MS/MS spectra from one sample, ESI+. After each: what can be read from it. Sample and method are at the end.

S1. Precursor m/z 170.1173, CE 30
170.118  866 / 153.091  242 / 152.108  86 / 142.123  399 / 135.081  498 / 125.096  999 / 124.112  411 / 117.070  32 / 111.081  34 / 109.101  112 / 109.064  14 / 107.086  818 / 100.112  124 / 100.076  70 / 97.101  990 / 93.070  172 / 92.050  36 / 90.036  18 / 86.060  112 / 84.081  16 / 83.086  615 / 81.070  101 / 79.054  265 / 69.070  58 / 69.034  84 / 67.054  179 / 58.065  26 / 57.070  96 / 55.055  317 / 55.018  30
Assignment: The ion is C9H16NO2+. It comes off at 1 s.
Annotated peaks: 170.118 = C9H16NO2+ (precursor) | 153.091 = C9H13O2+ (NH3 lost) | 152.108 = C9H14NO+ (H2O lost) | 142.123 = C8H16NO+ (CO lost) | 135.081 = C9H11O+ (H2O + NH3 lost) | 125.096 = C8H13O+ (CH3NO lost) | 124.112 = C8H14N+ (CH2O2 lost) | 109.101 = C8H13+ (CH3NO2 lost) | 107.086 = C8H11+ (CH5NO2 lost) | 100.112 = C6H14N+ (C3H2O2 lost) | 100.076 = C5H10NO+ (C4H6O lost) | 97.101 = C7H13+ (C2H3NO2 lost) | 93.070 = C7H9+ (C2H7NO2 lost) | 86.060 = C4H8NO+ (C5H8O lost) | 83.086 = C6H11+ (C3H5NO2 lost) | 81.070 = C6H9+ (C3H7NO2 lost) | 79.054 = C6H7+ (C3H9NO2 lost) | 69.070 = C5H9+ | 69.034 = C4H5O+ | 67.054 = C5H7+ | 57.070 = C4H9+ | 55.055 = C4H7+

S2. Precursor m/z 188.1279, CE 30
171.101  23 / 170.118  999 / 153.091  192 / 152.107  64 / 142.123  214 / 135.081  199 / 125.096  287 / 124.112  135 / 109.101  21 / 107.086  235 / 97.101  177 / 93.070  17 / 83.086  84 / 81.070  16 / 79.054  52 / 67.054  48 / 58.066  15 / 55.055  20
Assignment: C9H18NO3+; most likely C9H17NO3 as [M+H]+. No structure assigned. Class: Fatty Acyls. It comes off at 1 s.
Annotated peaks: 170.118 = C9H16NO2+ (H2O lost) | 153.091 = C9H13O2+ (H2O + NH3 lost) | 152.107 = C9H14NO+ (2 H2O lost) | 142.123 = C8H16NO+ (CH2O2 lost) | 135.081 = C9H11O+ (2 H2O + NH3 lost) | 125.096 = C8H13O+ (CH5NO2 lost) | 124.112 = C8H14N+ (CH2O2 + H2O lost) | 107.086 = C8H11+ (CH7NO3 lost) | 97.101 = C7H13+ (C2H5NO3 lost) | 83.086 = C6H11+ | 79.054 = C6H7+ | 67.054 = C5H7+
Chance of each structure for C9H17NO3 [M+H]+: 9-amino-9-oxononanoic acid, NC(=O)CCCCCCCC(=O)O (35%) | 8-amino-7-oxononanoic acid, CC(N)C(=O)CCCCCC(=O)O (7%) | 8-amino-2-methyl-8-oxooctanoic acid, CC(CCCCCC(N)=O)C(=O)O (5%) | something else (53%)

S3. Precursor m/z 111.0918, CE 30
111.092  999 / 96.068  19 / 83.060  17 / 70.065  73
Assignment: The ion is C6H11N2+. It comes off at 1 s.
Annotated peaks: 111.092 = C6H11N2+ (precursor) | 83.060 = C4H7N2+ (C2H4 lost) | 70.065 = C4H8N+ (C2H3N lost)

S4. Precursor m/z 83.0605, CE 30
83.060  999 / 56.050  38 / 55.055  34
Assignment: C4H7N2+; most likely C4H6N2 as [M+H]+. No structure assigned. It comes off at 3 s.
Annotated peaks: 83.060 = C4H7N2+ (precursor) | 56.050 = C3H6N+ (HCN lost)
Chance of each structure for C4H6N2 [M+H]+: Fomepizole, Cc1cn[nH]c1 (19%) | 4-methylimidazole, Cc1cnc[nH]1 (5%) | N-methylpyrazole, Cn1cccn1 (4%) | 5-methyl-1H-pyrazole, Cc1ccn[nH]1 (3%) | 1-Methylimidazole, Cn1ccnc1 (3%) | something else (66%)

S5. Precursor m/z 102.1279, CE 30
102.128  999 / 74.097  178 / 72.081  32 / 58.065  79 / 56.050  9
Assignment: C6H16N+; most likely C6H15N as [M+H]+. No structure assigned. Class: Organonitrogen compounds. It comes off at 3 s.
Annotated peaks: 102.128 = C6H16N+ (precursor) | 74.097 = C4H12N+ (C2H4 lost) | 72.081 = C4H10N+ (C2H6 lost) | 58.065 = C3H8N+ (C3H8 lost)
Chance of each structure for C6H15N [M+H]+: Triethylamine, CCN(CC)CC (45%) | something else (55%)

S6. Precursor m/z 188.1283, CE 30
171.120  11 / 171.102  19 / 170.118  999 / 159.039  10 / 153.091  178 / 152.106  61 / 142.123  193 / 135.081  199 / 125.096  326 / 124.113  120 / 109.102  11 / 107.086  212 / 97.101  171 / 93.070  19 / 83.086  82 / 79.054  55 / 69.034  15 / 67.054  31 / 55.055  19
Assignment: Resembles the [M+H]+ spectrum of Azelaic acid (O=C(O)CCCCCCCC(=O)O, m/z 189.1121); the precursor differs by +HN -O. Formula C9H17NO3, [M+H]+. Likely change: O replaced by NH (such as acid to amide). The scaffold is a hypothesis. It comes off at 4 s.
Annotated peaks: 171.102 = C9H15O3+ (NH3 lost) | 170.118 = C9H16NO2+ (H2O lost) | 153.091 = C9H13O2+ (H2O + NH3 lost) | 152.106 = C9H14NO+ (2 H2O lost) | 142.123 = C8H16NO+ (CH2O2 lost) | 135.081 = C9H11O+ (2 H2O + NH3 lost) | 125.096 = C8H13O+ (CH5NO2 lost) | 124.113 = C8H14N+ (CH2O2 + H2O lost) | 109.102 = C8H13+ (CH5NO3 lost) | 107.086 = C8H11+ (CH7NO3 lost) | 97.101 = C7H13+ (C2H5NO3 lost) | 93.070 = C7H9+ (C2H9NO3 lost) | 83.086 = C6H11+ | 79.054 = C6H7+ | 67.054 = C5H7+ | 55.055 = C4H7+

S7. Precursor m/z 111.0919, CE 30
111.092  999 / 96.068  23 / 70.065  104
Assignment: The ion is C6H11N2+. It comes off at 5 s.
Annotated peaks: 111.092 = C6H11N2+ (precursor) | 70.065 = C4H8N+ (C2H3N lost)

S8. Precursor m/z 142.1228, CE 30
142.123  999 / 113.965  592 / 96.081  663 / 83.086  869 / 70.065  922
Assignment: The ion is C8H16NO+. It comes off at 6 s.
Annotated peaks: 142.123 = C8H16NO+ (precursor) | 96.081 = C6H10N+ (C2H6O lost) | 83.086 = C6H11+ (C2H5NO lost) | 70.065 = C4H8N+ (C4H8O lost)
Chance of each structure for C8H17NO2 [M+H-H2O]+: Pregabalin, CC(C)CC(CN)CC(=O)O (14%) | something else (86%)

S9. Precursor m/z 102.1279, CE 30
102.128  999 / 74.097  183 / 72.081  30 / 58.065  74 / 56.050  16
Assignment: C6H16N+; most likely C6H15N as [M+H]+. No structure assigned. Class: Organonitrogen compounds. It comes off at 7 s.
Annotated peaks: 102.128 = C6H16N+ (precursor) | 74.097 = C4H12N+ (C2H4 lost) | 72.081 = C4H10N+ (C2H6 lost) | 58.065 = C3H8N+ (C3H8 lost)
Chance of each structure for C6H15N [M+H]+: Triethylamine, CCN(CC)CC (45%) | something else (55%)

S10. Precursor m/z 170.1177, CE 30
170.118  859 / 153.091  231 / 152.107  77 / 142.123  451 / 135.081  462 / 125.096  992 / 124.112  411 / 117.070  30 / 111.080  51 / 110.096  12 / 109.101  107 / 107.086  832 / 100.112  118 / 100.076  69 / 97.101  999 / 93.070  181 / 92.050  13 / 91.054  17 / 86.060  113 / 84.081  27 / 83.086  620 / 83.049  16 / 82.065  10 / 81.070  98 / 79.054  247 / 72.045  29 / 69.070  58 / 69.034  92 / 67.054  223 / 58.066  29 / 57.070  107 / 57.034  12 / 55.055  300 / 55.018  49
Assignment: The ion is C9H16NO2+. It comes off at 7 s.
Annotated peaks: 170.118 = C9H16NO2+ (precursor) | 153.091 = C9H13O2+ (NH3 lost) | 152.107 = C9H14NO+ (H2O lost) | 142.123 = C8H16NO+ (CO lost) | 135.081 = C9H11O+ (H2O + NH3 lost) | 125.096 = C8H13O+ (CH3NO lost) | 124.112 = C8H14N+ (CH2O2 lost) | 111.080 = C7H11O+ (C2H5NO lost) | 109.101 = C8H13+ (CH3NO2 lost) | 107.086 = C8H11+ (CH5NO2 lost) | 100.112 = C6H14N+ (C3H2O2 lost) | 100.076 = C5H10NO+ (C4H6O lost) | 97.101 = C7H13+ (C2H3NO2 lost) | 93.070 = C7H9+ (C2H7NO2 lost) | 86.060 = C4H8NO+ (C5H8O lost) | 83.086 = C6H11+ (C3H5NO2 lost) | 81.070 = C6H9+ (C3H7NO2 lost) | 79.054 = C6H7+ (C3H9NO2 lost) | 69.070 = C5H9+ | 69.034 = C4H5O+ | 67.054 = C5H7+ | 57.070 = C4H9+ | 55.055 = C4H7+ | 55.018 = C3H3O+

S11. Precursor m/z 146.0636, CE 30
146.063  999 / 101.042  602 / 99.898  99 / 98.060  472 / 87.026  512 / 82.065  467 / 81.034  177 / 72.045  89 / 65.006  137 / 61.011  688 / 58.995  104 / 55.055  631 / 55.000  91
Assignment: The ion is C6H12NOS+. Class: Sulfoxides. It comes off at 7 s.
Annotated peaks: 146.063 = C6H12NOS+ (precursor) | 101.042 = C5H9S+ (CH3NO lost) | 98.060 = C5H8NO+ (CH4S lost) | 87.026 = C4H7S+ (C2H5NO lost) | 82.065 = C5H8N+ (CH4OS lost) | 81.034 = C5H5O+ (CH7NS lost) | 72.045 = C3H6NO+ (C3H6S lost) | 65.006 = CH5OS+ (C5H7N lost) | 61.011 = C2H5S+ (C4H7NO lost) | 58.995 = C2H3S+ (C4H9NO lost) | 55.055 = C4H7+ (C2H5NOS lost)

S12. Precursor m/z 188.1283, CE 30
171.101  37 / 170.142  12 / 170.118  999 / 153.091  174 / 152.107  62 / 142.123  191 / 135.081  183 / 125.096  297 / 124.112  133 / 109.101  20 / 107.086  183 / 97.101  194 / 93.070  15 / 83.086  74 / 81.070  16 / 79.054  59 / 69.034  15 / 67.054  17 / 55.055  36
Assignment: C9H18NO3+; most likely C9H17NO3 as [M+H]+. No structure assigned. Class: Fatty Acyls. It comes off at 7 s.
Annotated peaks: 170.118 = C9H16NO2+ (H2O lost) | 153.091 = C9H13O2+ (H2O + NH3 lost) | 152.107 = C9H14NO+ (2 H2O lost) | 142.123 = C8H16NO+ (CH2O2 lost) | 135.081 = C9H11O+ (2 H2O + NH3 lost) | 125.096 = C8H13O+ (CH5NO2 lost) | 124.112 = C8H14N+ (CH2O2 + H2O lost) | 107.086 = C8H11+ (CH7NO3 lost) | 97.101 = C7H13+ (C2H5NO3 lost) | 83.086 = C6H11+ | 79.054 = C6H7+
Chance of each structure for C9H17NO3 [M+H]+: 9-amino-9-oxononanoic acid, NC(=O)CCCCCCCC(=O)O (35%) | 8-amino-7-oxononanoic acid, CC(N)C(=O)CCCCCC(=O)O (7%) | 8-amino-2-methyl-8-oxooctanoic acid, CC(CCCCCC(N)=O)C(=O)O (5%) | something else (53%)

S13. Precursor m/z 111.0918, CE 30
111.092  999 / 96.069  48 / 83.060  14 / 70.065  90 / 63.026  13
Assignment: The ion is C6H11N2+. It comes off at 8 s.
Annotated peaks: 111.092 = C6H11N2+ (precursor) | 83.060 = C4H7N2+ (C2H4 lost) | 70.065 = C4H8N+ (C2H3N lost)

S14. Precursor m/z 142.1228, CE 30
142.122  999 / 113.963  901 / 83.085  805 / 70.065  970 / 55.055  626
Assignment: The ion is C8H16NO+. It comes off at 9 s.
Annotated peaks: 142.122 = C8H16NO+ (precursor) | 83.085 = C6H11+ (C2H5NO lost) | 70.065 = C4H8N+ (C4H8O lost) | 55.055 = C4H7+ (C4H9NO lost)
Chance of each structure for C8H17NO2 [M+H-H2O]+: Pregabalin, CC(C)CC(CN)CC(=O)O (17%) | something else (83%)

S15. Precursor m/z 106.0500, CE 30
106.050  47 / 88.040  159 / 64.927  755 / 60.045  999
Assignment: C3H8NO3+; most likely C3H7NO3 as [M+H]+. No structure assigned. Class: Carboxylic acids and derivatives. It comes off at 9 s.
Annotated peaks: 106.050 = C3H8NO3+ (precursor) | 88.040 = C3H6NO2+ (H2O lost) | 60.045 = C2H6NO+ (CH2O2 lost)
Chance of each structure for C3H7NO3 [M+H]+: SERINE, NC(CO)C(=O)O (41%) | something else (59%)

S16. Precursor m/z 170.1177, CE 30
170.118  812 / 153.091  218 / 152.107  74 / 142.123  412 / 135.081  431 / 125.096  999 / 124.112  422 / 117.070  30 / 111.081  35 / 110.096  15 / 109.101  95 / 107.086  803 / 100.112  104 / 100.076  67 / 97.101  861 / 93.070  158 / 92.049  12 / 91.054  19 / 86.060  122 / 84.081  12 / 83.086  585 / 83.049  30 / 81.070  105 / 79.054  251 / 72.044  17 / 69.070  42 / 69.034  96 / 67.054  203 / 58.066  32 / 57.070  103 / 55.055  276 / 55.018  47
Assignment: The ion is C9H16NO2+. It comes off at 10 s.
Annotated peaks: 170.118 = C9H16NO2+ (precursor) | 153.091 = C9H13O2+ (NH3 lost) | 152.107 = C9H14NO+ (H2O lost) | 142.123 = C8H16NO+ (CO lost) | 135.081 = C9H11O+ (H2O + NH3 lost) | 125.096 = C8H13O+ (CH3NO lost) | 124.112 = C8H14N+ (CH2O2 lost) | 109.101 = C8H13+ (CH3NO2 lost) | 107.086 = C8H11+ (CH5NO2 lost) | 100.112 = C6H14N+ (C3H2O2 lost) | 100.076 = C5H10NO+ (C4H6O lost) | 97.101 = C7H13+ (C2H3NO2 lost) | 93.070 = C7H9+ (C2H7NO2 lost) | 86.060 = C4H8NO+ (C5H8O lost) | 83.086 = C6H11+ (C3H5NO2 lost) | 81.070 = C6H9+ (C3H7NO2 lost) | 79.054 = C6H7+ (C3H9NO2 lost) | 69.070 = C5H9+ | 69.034 = C4H5O+ | 67.054 = C5H7+ | 57.070 = C4H9+ | 55.055 = C4H7+ | 55.018 = C3H3O+

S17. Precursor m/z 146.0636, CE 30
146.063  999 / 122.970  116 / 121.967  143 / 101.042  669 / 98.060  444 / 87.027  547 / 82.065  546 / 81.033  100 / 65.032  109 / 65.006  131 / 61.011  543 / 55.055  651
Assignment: The ion is C6H12NOS+. It comes off at 10 s.
Annotated peaks: 146.063 = C6H12NOS+ (precursor) | 101.042 = C5H9S+ (CH3NO lost) | 98.060 = C5H8NO+ (CH4S lost) | 87.027 = C4H7S+ (C2H5NO lost) | 82.065 = C5H8N+ (CH4OS lost) | 81.033 = C5H5O+ (CH7NS lost) | 65.006 = CH5OS+ (C5H7N lost) | 61.011 = C2H5S+ (C4H7NO lost) | 55.055 = C4H7+ (C2H5NOS lost)

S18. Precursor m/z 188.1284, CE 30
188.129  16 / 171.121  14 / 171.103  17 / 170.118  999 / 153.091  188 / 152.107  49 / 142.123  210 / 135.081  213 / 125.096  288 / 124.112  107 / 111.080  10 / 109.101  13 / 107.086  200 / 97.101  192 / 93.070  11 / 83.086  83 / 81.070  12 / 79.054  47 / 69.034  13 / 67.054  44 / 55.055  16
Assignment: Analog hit: Azelaic acid | O=C(O)CCCCCCCC(=O)O | [M+H]+ | delta -0.9840 | +HN -O. So [M+H]+ of C9H17NO3. Probably O replaced by NH (such as acid to amide); the site is not known. The formula is firmer than the structure. It comes off at 11 s.
Annotated peaks: 188.129 = C9H18NO3+ (precursor) | 170.118 = C9H16NO2+ (H2O lost) | 153.091 = C9H13O2+ (H2O + NH3 lost) | 152.107 = C9H14NO+ (2 H2O lost) | 142.123 = C8H16NO+ (CH2O2 lost) | 135.081 = C9H11O+ (2 H2O + NH3 lost) | 125.096 = C8H13O+ (CH5NO2 lost) | 124.112 = C8H14N+ (CH2O2 + H2O lost) | 109.101 = C8H13+ (CH5NO3 lost) | 107.086 = C8H11+ (CH7NO3 lost) | 97.101 = C7H13+ (C2H5NO3 lost) | 93.070 = C7H9+ (C2H9NO3 lost) | 83.086 = C6H11+ | 81.070 = C6H9+ | 79.054 = C6H7+ | 67.054 = C5H7+ | 55.055 = C4H7+

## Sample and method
Sample origin: Arabidopsis thaliana
Acquired on: Thermo Q Exactive HF hybrid Orbitrap
Sample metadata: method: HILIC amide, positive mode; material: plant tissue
Study: Arabidopsis Nit1 knockout metabolomics
